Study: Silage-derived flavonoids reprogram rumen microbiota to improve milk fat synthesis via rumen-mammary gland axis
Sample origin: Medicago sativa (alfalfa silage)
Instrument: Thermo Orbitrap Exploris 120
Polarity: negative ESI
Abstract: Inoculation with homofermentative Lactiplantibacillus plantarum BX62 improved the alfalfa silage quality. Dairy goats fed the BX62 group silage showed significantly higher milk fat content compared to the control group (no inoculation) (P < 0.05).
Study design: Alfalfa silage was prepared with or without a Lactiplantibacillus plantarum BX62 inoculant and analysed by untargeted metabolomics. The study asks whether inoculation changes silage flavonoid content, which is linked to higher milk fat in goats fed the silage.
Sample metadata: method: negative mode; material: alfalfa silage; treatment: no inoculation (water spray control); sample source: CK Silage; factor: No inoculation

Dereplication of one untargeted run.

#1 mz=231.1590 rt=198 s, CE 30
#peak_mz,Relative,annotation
57.034,6,C3H5O-
127.112,12,C8H15O-
171.102,29,C9H15O3- (loss of C3H8O)
172.105,5,
213.149,37,C12H21O3- (loss of H2O)
214.152,12,
229.144,24,
231.159,999,precursor
ID: Composition C12H23O4-; not identified further. (p = 1.00)

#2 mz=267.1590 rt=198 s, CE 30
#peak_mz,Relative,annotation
59.014,72,C2H3O2-
138.068,146,C8H10O2-•
153.091,999,C9H13O2-
154.095,64,
267.159,169,precursor
ID: Likely formula C15H24O4 ([M-H]-, ion C15H23O4-). (p = 0.96).
Ranked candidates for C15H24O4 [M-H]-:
0.16 CC1=CC(=O)CC(C)(C)C1(O)CCC(C)CC(=O)O
0.84 other

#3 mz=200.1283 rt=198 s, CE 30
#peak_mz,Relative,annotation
130.087,999,C6H12NO2- (loss of C4H6O)
131.090,39,
156.139,124,C9H18NO- (loss of CO2)
200.128,533,precursor
ID: Likely formula C10H19NO3 ([M-H]-, ion C10H18NO3-). (p = 0.99).
Ranked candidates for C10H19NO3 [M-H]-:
0.19 C4:0 N-Acyl Leucine, CCCC(=O)NC(CC(C)C)C(=O)O
0.03 N-butyryl-isoleucine, CCCC(=O)NC(C(=O)O)C(C)CC
0.78 other

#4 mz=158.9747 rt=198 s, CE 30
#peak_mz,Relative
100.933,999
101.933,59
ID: Not annotated.

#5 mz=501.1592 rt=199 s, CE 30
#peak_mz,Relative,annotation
59.014,31,C2H3O2-
71.014,28,C3H3O2-
72.993,30,C2HO3-
85.029,30,C4H5O2-
89.024,21,C3H5O3-
99.008,32,C4H3O3-
101.060,82,C5H9O2-
108.021,39,
109.029,33,C6H5O2-
113.024,98,C5H5O3-
145.029,53,C9H5O2-
152.011,461,C7H4O4-•
153.017,29,
157.014,20,C6H5O5-
163.039,47,C9H7O3-
193.033,31,
284.031,18,
299.017,29,
299.055,67,
314.042,95,
315.048,34,
329.065,353,
330.069,61,
351.055,49,C12H15O12-
399.091,289,C17H19O11-
400.096,35,
417.102,52,C17H21O12- (loss of C5H8O)
501.159,999,precursor
ID: Likely formula C22H30O13 ([M-H]-, ion C22H29O13-). (p = 0.94).
Ranked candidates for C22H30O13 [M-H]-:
0.08 CCC(C)C(=O)OCC1(O)COC(OC2C(Oc3ccc(O)c(C(=O)O)c3)OCC(O)C2O)C1O (in silico)
0.04 CC(C)CC(=O)OCC1(O)COC(OC2C(Oc3ccc(O)c(C(=O)O)c3)OCC(O)C2O)C1O (in silico)
0.88 other

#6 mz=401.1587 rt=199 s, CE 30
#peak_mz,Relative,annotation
59.014,999,C2H3O2-
74.025,33,
121.029,32,
122.036,38,
123.045,35,
149.060,86,C9H9O2-
151.039,107,C8H7O3-
152.011,36,
160.052,37,
172.052,35,
175.076,89,C11H11O2-
187.076,33,
190.063,205,C11H10O3-•
205.086,381,C12H13O3-
296.104,84,
311.128,210,C19H19O4- (loss of C3H6O3)
326.115,417,C19H18O5-•
327.120,53,
329.138,141,C19H21O5- (loss of C3H4O2)
341.138,902,C20H21O5- (loss of C2H4O2)
342.141,119,
386.137,54,
401.160,279,precursor
ID: Composition C22H25O7-; not identified further. (p = 1.00)

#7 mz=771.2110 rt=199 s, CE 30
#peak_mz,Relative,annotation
108.021,134,C6H4O2-•
109.029,89,C6H5O2-
152.011,860,C7H4O4-•
153.015,123,
163.039,42,C9H7O3-
241.071,41,C11H13O6-
309.075,52,C18H13O5-
327.084,31,
339.085,137,C19H15O6-
340.089,47,
341.100,42,
353.101,107,C20H17O6-
354.104,42,
399.091,501,C17H19O11-
400.095,168,
417.102,999,C17H21O12-
418.105,351,
419.107,40,
741.200,141,C36H37O17- (loss of CH2O)
742.204,155,
753.200,164,C37H37O17- (loss of H2O)
754.203,192,
755.205,32,
771.210,965,precursor
ID: Likely formula C37H40O18 ([M-H]-, ion C37H39O18-). (p = 0.96).
Ranked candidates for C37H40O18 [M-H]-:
0.19 COc1cc(C2Oc3c(OC)cc(C=CC(=O)OCC4(O)COC(OC5C(Oc6ccc(O)c(C(=O)O)c6)OCC(O)C5O)C4O)cc3C2CO)ccc1O (in silico)
0.81 other

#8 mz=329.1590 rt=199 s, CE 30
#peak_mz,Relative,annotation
59.014,999,C2H3O2-
96.960,76,
160.052,50,
175.076,68,C11H11O2-
178.063,49,
192.079,36,
209.118,38,
225.149,815,C13H21O3-
226.152,77,
269.138,124,C14H21O5- (loss of C2H4O2)
299.018,36,
314.042,72,
ID: Composition C16H25O7-; not identified further. (p = 1.00)

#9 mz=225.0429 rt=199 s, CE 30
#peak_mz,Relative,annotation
59.014,173,C2H3O2-
96.960,999,HO4S-
145.086,154,C7H13O3- (loss of SO3)
163.112,86,
181.122,93,
225.043,249,precursor
ID: Likely formula C7H14O6S ([M-H]-, ion C7H13O6S-). (p = 0.99)

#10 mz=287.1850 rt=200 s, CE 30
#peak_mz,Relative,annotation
57.034,26,C3H5O-
59.014,276,C2H3O2-
83.013,11,C4H3O2-
85.065,21,C5H9O-
97.065,64,C6H9O-
115.076,17,C6H11O2-
125.024,14,C6H5O3-
163.063,26,
165.128,10,
171.102,229,C9H15O3-
172.106,15,
183.138,12,C11H19O2-
185.118,22,C10H17O3-
199.133,10,
201.113,23,C10H17O4- (loss of C5H10O)
207.138,20,C13H19O2- (loss of C2H8O3)
209.118,42,C12H17O3- (loss of C3H10O2)
211.133,118,C12H19O3- (loss of C3H8O2)
225.149,53,C13H21O3- (loss of C2H6O2)
227.128,252,C12H19O4- (loss of C3H8O)
228.131,23,
229.143,87,C12H21O4- (loss of C3H6O)
243.159,11,
251.128,34,
251.164,15,C15H23O3- (loss of 2 H2O)
269.138,62,
269.175,24,C15H25O4- (loss of H2O)
287.185,999,precursor
ID: Likely formula C15H28O5 ([M-H]-, ion C15H27O5-). (p = 0.98)

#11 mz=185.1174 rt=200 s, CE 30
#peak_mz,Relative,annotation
69.034,19,C4H5O-
71.050,8,C4H7O-
73.029,6,C3H5O2-
113.097,53,C7H13O- (loss of C3H4O2)
115.076,28,C6H11O2- (loss of C4H6O)
125.097,19,C8H13O- (loss of C2H4O2)
141.092,7,C8H13O2- (loss of C2H4O)
141.128,7,C9H17O- (loss of CO2)
167.107,9,C10H15O2- (loss of H2O)
185.117,999,precursor
ID: Composition C10H17O3-; not identified further. (p = 1.00)

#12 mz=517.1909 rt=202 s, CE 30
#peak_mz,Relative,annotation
59.014,430,C2H3O2-
71.014,106,C3H3O2-
72.993,38,C2HO3-
75.008,118,C2H3O3-
85.029,146,C4H5O2-
87.008,47,C3H3O3-
89.024,53,C3H5O3-
95.014,35,C5H3O2-
99.008,89,C4H3O3-
103.003,37,C3H3O4-
113.024,382,C5H5O3-
175.024,58,C6H7O6-
205.071,37,C8H13O6-
205.123,48,C13H17O2-
223.133,123,C13H19O3-
231.050,44,C9H11O7-
249.060,764,C9H13O8-
250.063,35,
267.071,499,C9H15O9-
309.081,167,C11H17O10-
314.042,66,
329.065,182,
330.068,56,
455.191,91,C22H31O10- (loss of CH2O3)
473.201,373,C22H33O11- (loss of CO2)
474.204,47,
499.181,56,C23H31O12- (loss of H2O)
517.190,999,precursor
ID: Likely formula C23H34O13 ([M-H]-, ion C23H33O13-). (p = 0.97)

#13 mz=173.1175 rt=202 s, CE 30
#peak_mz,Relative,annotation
127.112,67,C8H15O- (loss of CH2O2)
128.116,10,
155.107,16,C9H15O2- (loss of H2O)
171.102,7,
173.117,999,precursor
ID: Composition C9H17O3-; not identified further. (p = 1.00)

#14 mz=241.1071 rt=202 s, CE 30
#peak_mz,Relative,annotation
57.034,45,C3H5O-
59.014,999,C2H3O2-
137.097,61,C9H13O-
179.107,49,C11H15O2- (loss of CH2O3)
181.086,181,C10H13O3- (loss of C2H4O2)
197.117,352,C11H17O3- (loss of CO2)
241.106,130,precursor
ID: Composition C12H17O5-; not identified further. (p = 1.00)

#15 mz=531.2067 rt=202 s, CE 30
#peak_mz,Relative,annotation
59.014,999,C2H3O2-
71.014,164,C3H3O2-
85.029,195,C4H5O2-
87.008,93,C3H3O3-
89.024,65,C3H5O3-
91.040,64,C3H7O3-
95.013,52,C5H3O2-
113.024,481,C5H5O3-
129.019,57,C5H5O4-
139.003,50,
157.014,42,C6H5O5-
161.133,120,C12H17-
187.112,45,C13H15O-
205.071,252,C8H13O6-
205.122,169,C13H17O2-
207.101,118,C12H15O3-
223.133,392,C13H19O3-
249.061,55,C9H13O8-
263.076,830,C10H15O8-
264.080,50,
267.123,57,C14H19O5-
281.087,480,C10H17O9-
323.097,247,C12H19O10-
469.206,101,C23H33O10- (loss of CH2O3)
487.216,510,C23H35O11- (loss of CO2)
488.219,73,
513.196,57,C24H33O12- (loss of H2O)
531.206,877,precursor
ID: Likely formula C24H36O13 ([M-H]-, ion C24H35O13-). (p = 0.98)

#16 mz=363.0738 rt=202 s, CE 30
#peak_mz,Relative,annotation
96.960,127,HO4S-
241.002,6,C6H9O8S-
363.074,999,precursor
ID: Likely formula C14H20O9S ([M-H]-, ion C14H19O9S-). (p = 0.99).
Ranked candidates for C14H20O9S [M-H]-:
0.07 CC(OC1OC(COS(=O)(=O)O)C(O)C(O)C1O)c1ccccc1 (in silico)
0.04 O=S(=O)(O)OCC1OC(OCCc2ccccc2)C(O)C(O)C1O (in silico)
0.03 CC(OC1OC(CO)C(OS(=O)(=O)O)C(O)C1O)c1ccccc1 (in silico)
0.86 other

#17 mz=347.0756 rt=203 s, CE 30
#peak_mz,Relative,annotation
59.014,35,
151.003,69,
255.029,259,
256.035,72,
283.024,371,
284.031,365,C15H8O6-•
285.038,148,
315.050,999,C16H11O7- (loss of CH4O)
316.053,111,
347.075,165,precursor
ID: Likely formula C17H16O8 ([M-H]-, ion C17H15O8-). (p = 0.99).
Ranked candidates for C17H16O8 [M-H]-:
0.19 COC1(O)C(=O)c2c(O)cc(O)cc2OC1(OC)c1ccc(O)cc1 (in silico)
0.81 other

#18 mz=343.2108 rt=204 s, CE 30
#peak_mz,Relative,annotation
59.014,36,C2H3O2-
83.050,29,C5H7O-
85.029,12,C4H5O2-
87.045,11,C4H7O2-
95.050,17,C6H7O-
109.066,12,C7H9O-
123.081,9,C8H11O-
130.087,11,
135.081,9,C9H11O-
153.092,8,C9H13O2-
171.102,98,C9H15O3-
183.102,12,C10H15O3-
185.118,12,C10H17O3-
197.118,34,C11H17O3-
199.134,10,C11H19O3-
201.112,33,C10H17O4-
209.118,34,C12H17O3-
211.133,28,C12H19O3-
229.144,64,C12H21O4-
237.149,50,C14H21O3-
249.148,19,C15H21O3- (loss of C3H10O3)
255.159,57,C14H23O4- (loss of C4H8O2)
267.160,15,C15H23O4- (loss of C3H8O2)
285.169,17,C15H25O5- (loss of C3H6O)
289.179,21,C18H25O3- (loss of 3 H2O)
307.191,17,C18H27O4- (loss of 2 H2O)
325.206,44,
343.211,999,precursor
ID: Composition C18H31O6-; not identified further. (p = 1.00)

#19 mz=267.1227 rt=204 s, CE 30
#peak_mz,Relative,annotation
59.014,999,C2H3O2-
161.133,36,
223.133,317,C13H19O3- (loss of CO2)
224.136,31,
267.123,39,precursor
ID: Composition C14H19O5-; not identified further. (p = 1.00)

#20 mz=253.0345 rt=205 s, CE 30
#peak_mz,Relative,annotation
59.014,999,C2H3O2-
87.008,422,C3H3O3-
87.045,44,
103.003,416,C3H3O4-
117.034,309,C8H5O-
121.029,650,C7H5O2-
121.102,31,
122.032,32,
130.998,222,C4H3O5-
133.029,74,C8H5O2-
135.008,280,
165.091,34,
193.071,30,
208.097,88,
234.077,47,
ID: Composition C11H9O7-; not identified further. (p = 1.00)
